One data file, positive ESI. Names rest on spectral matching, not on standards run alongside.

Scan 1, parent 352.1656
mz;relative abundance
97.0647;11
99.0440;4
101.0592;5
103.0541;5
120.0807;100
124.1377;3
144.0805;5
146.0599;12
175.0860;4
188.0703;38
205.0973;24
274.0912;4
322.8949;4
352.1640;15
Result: Formula C20H21N3O3, ion [M+H]+. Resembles H-phe-trp-oh (C(N)(Cc1ccccc1)C(=O)NC(Cc1c[nH]c2ccccc12)C(=O)O) but not peak for peak; possibly an isomer. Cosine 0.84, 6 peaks. RT = 4.3 min.
Peak assignments: 103.0541 C8H7+; 120.0807 C8H10N+; 146.0599 C9H8NO+; 175.0860 C10H11N2O+ (C10H11NO2 lost); 188.0703 C11H10NO2+ (C9H12N2O lost); 205.0973 C11H13N2O2+ (C9H9NO lost); 352.1640 C20H22N3O3+ (precursor)

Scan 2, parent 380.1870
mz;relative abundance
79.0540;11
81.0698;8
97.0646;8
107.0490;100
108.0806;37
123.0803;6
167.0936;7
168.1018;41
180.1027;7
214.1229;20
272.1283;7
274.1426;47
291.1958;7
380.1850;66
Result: The ion is best explained as C20H27FNO5+. RT = 4.5 min.
Peak assignments: 79.0540 C6H7+; 81.0698 C6H9+; 97.0646 C6H9O+; 107.0490 C7H7O+; 123.0803 C8H11O+; 168.1018 C9H14NO2+; 274.1426 C16H20NO3+ (C4H7FO2 lost); 291.1958 C18H27O3+ (C2FNO2 lost); 380.1850 C20H27FNO5+ (precursor)

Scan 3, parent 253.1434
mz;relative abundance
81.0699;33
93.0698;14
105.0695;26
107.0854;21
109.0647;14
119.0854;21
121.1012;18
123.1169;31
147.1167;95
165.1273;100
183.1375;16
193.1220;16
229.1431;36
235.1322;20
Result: Ion formula C14H21O4+; adduct and structure open. (p = 0.99). RT = 5.0 min.
Peak assignments: 81.0699 C6H9+ (C8H12O4 lost); 93.0698 C7H9+ (C7H12O4 lost); 105.0695 C8H9+ (C6H12O4 lost); 107.0854 C8H11+ (C6H10O4 lost); 109.0647 C7H9O+ (C7H12O3 lost); 119.0854 C9H11+ (C5H10O4 lost); 121.1012 C9H13+ (C5H8O4 lost); 123.1169 C9H15+ (C5H6O4 lost); 147.1167 C11H15+ (C3H6O4 lost); 165.1273 C11H17O+ (C3H4O3 lost); 183.1375 C11H19O2+ (C3H2O2 lost); 193.1220 C12H17O2+ (C2H4O2 lost); 235.1322 C14H19O3+ (H2O lost)

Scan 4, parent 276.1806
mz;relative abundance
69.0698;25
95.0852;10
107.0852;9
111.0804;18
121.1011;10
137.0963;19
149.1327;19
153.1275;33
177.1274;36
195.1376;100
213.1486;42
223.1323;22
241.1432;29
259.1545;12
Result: Ion formula C13H26NO5+; adduct and structure open. (p = 1.00). RT = 5.0 min.
Peak assignments: 69.0698 C5H9+; 95.0852 C7H11+ (C6H15NO5 lost); 107.0852 C8H11+ (C5H15NO5 lost); 111.0804 C7H11O+ (C6H15NO4 lost); 121.1011 C9H13+ (C4H13NO5 lost); 137.0963 C9H13O+ (C4H13NO4 lost); 149.1327 C11H17+ (C2H9NO5 lost); 153.1275 C10H17O+ (C3H9NO4 lost); 177.1274 C12H17O+ (CH9NO4 lost); 195.1376 C12H19O2+ (CH7NO3 lost); 213.1486 C12H21O3+ (CH5NO2 lost); 223.1323 C13H19O3+ (2 H2O + NH3 lost); 241.1432 C13H21O4+ (H2O + NH3 lost); 259.1545 C13H23O5+ (NH3 lost)

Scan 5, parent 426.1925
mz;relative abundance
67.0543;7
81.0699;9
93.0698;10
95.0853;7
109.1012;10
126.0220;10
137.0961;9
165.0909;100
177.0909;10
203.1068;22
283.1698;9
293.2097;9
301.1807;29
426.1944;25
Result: Ion formula C21H32NO6S+; adduct and structure open. (p = 0.90). RT = 5.4 min.
Peak assignments: 67.0543 C5H7+; 81.0699 C6H9+; 93.0698 C7H9+; 95.0853 C7H11+; 109.1012 C8H13+; 126.0220 C2H8NO3S+; 137.0961 C9H13O+; 165.0909 C10H13O2+; 177.0909 C11H13O2+; 203.1068 C13H15O2+; 283.1698 C19H23O2+ (C2H9NO4S lost); 293.2097 C18H29O3+ (C3H3NO3S lost); 301.1807 C19H25O3+ (C2H7NO3S lost); 426.1944 C21H32NO6S+ (precursor)

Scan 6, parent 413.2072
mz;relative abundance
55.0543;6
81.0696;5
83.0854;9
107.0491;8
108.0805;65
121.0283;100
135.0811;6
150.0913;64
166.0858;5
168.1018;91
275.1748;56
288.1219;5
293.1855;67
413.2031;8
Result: Ion formula C23H29N2O5+; adduct and structure open. (p = 0.97). RT = 5.6 min.
Peak assignments: 55.0543 C4H7+; 81.0696 C6H9+; 83.0854 C6H11+; 107.0491 C7H7O+; 108.0805 C7H10N+; 121.0283 C7H5O2+; 135.0811 C9H11O+; 150.0913 C9H12NO+; 166.0858 C9H12NO2+; 168.1018 C9H14NO2+; 275.1748 C16H23N2O2+ (C7H6O3 lost); 288.1219 C16H18NO4+ (C7H11NO lost); 293.1855 C16H25N2O3+ (C7H4O2 lost); 413.2031 C23H29N2O5+ (precursor)

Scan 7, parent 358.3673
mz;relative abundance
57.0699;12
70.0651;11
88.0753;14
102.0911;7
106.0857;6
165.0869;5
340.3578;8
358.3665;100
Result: Ion formula C22H48NO2+; adduct and structure open. (p = 1.00). RT = 7.4 min.
Peak assignments: 57.0699 C4H9+; 340.3578 C22H46NO+ (H2O lost); 358.3665 C22H48NO2+ (precursor)

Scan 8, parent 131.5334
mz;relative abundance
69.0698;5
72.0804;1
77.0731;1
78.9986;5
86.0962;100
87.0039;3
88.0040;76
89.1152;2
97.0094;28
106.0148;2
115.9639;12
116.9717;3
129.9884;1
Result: No confident match or formula. RT = 7.4 min

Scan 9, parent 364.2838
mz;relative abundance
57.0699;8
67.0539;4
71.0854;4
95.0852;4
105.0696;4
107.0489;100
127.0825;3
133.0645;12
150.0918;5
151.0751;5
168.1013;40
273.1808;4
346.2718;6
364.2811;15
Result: Ion C22H38NO3+, likely [M+H]+ of C22H37NO3; structure open. (p = 0.97). RT = 7.5 min.
Candidates for C22H37NO3 [M+H]+, with the chance of each: CCCCCCCCCCCCC(=O)NC(CO)Cc1ccc(O)cc1 (in silico) (0.23); none of these (0.77)
Peak assignments: 57.0699 C4H9+; 71.0854 C5H11+; 105.0696 C8H9+; 107.0489 C7H7O+; 133.0645 C9H9O+; 150.0918 C9H12NO+; 151.0751 C9H11O2+; 168.1013 C9H14NO2+ (C13H24O lost); 364.2811 C22H38NO3+ (precursor)

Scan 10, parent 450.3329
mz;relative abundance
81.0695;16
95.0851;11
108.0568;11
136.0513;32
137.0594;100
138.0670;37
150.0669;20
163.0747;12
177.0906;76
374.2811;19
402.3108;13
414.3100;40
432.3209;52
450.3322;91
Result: Formula C25H43N3O4 ([M+H]+), rings plus double bonds: 6. No structure assigned. RT = 7.7 min.
Peak assignments: 81.0695 C6H9+; 95.0851 C7H11+; 108.0568 C7H8O+•; 136.0513 C6H6N3O+; 137.0594 C8H9O2+; 138.0670 C6H8N3O+; 150.0669 C7H8N3O+; 163.0747 C10H11O2+; 177.0906 C11H13O2+; 402.3108 C24H40N3O2+ (CH4O2 lost); 414.3100 C25H40N3O2+ (2 H2O lost); 432.3209 C25H42N3O3+ (H2O lost); 450.3322 C25H44N3O4+ (precursor)

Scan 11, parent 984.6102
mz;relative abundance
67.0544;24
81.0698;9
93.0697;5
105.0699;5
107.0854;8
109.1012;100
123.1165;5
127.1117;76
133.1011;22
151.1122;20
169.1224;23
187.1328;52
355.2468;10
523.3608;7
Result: Ion C48H90NO19+, likely [M+NH4]+ of C48H86O19; structure open. Class: Fatty Acyls. (p = 0.97). RT = 8.0 min.
Candidates for C48H86O19 [M+NH4]+, with the chance of each: Halymecin B, CCCCCC(O)CC(CC(=O)OC(CCCCC)CC(O)CC(=O)OC(CCCCC)CC(CC(=O)OC(CCCCC)CC(O)CC(=O)O)OC(C)=O)OC1OC(CO)C(O)C(O)C1O (0.17); CCCCCC(CC(CC(=O)OC(CCCCC)CC(O)CC(=O)OC(CCCCC)CC(O)CC(=O)OC(CCCCC)CC(O)CC(=O)O)OC1OC(CO)C(O)C(O)C1O)OC(C)=O (in silico) (0.05); none of these (0.78)
Peak assignments: 67.0544 C5H7+; 81.0698 C6H9+; 93.0697 C7H9+; 105.0699 C8H9+; 107.0854 C8H11+; 109.1012 C8H13+; 123.1165 C9H15+; 127.1117 C8H15O+; 133.1011 C10H13+; 151.1122 C10H15O+; 169.1224 C10H17O2+; 187.1328 C10H19O3+; 355.2468 C20H35O5+

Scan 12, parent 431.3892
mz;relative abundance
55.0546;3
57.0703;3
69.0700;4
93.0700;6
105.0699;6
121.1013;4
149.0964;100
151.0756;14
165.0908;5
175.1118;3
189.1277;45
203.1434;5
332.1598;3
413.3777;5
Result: Ion formula C29H51O2+; adduct and structure open. (p = 1.00). RT = 8.6 min.
Peak assignments: 69.0700 C5H9+; 93.0700 C7H9+; 105.0699 C8H9+; 121.1013 C9H13+; 149.0964 C10H13O+; 151.0756 C9H11O2+; 165.0908 C10H13O2+; 189.1277 C13H17O+; 203.1434 C14H19O+; 413.3777 C29H49O+ (H2O lost)

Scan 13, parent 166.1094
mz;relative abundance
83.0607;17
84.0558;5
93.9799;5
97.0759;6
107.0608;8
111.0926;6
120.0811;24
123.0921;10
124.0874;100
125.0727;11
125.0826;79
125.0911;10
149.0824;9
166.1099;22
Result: Ion formula C7H12N5+; adduct and structure open. (p = 1.00). RT = 9.7 min.
Peak assignments: 83.0607 C4H7N2+ (C3H5N3 lost); 84.0558 C3H6N3+ (C4H6N2 lost); 97.0759 C5H9N2+ (C2H3N3 lost); 107.0608 C6H7N2+ (CH5N3 lost); 124.0874 C6H10N3+ (CH2N2 lost); 125.0826 C5H9N4+ (C2H3N lost); 149.0824 C7H9N4+ (NH3 lost); 166.1099 C7H12N5+ (precursor)

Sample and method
Sample origin: Mus musculus
Mass spectrometer: Q Exactive
Project: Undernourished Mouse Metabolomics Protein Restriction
